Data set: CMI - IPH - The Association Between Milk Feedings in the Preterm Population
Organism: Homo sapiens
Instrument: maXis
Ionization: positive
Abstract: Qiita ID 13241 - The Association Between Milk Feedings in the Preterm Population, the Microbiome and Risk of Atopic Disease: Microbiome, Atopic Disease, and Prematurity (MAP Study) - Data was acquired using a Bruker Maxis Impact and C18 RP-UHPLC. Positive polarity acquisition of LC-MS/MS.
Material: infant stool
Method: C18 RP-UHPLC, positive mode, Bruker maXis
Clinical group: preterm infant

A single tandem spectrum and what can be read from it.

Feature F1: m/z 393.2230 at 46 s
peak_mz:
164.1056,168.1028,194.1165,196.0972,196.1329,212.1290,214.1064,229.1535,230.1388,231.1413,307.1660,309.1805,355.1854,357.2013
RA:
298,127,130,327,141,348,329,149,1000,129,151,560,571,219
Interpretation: Ion C17H33N2O8+, likely [M+H]+ of C17H32N2O8; structure open. Confidence 0.90.
Annotated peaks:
  357.2013 = C17H29N2O6+
  309.1805 = C16H25N2O4+
  230.1388 = C11H20NO4+
  229.1535 = C11H21N2O3+
  214.1064 = C10H16NO4+
  196.1329 = C11H18NO2+
  196.0972 = C10H14NO3+
  194.1165 = C11H16NO2+
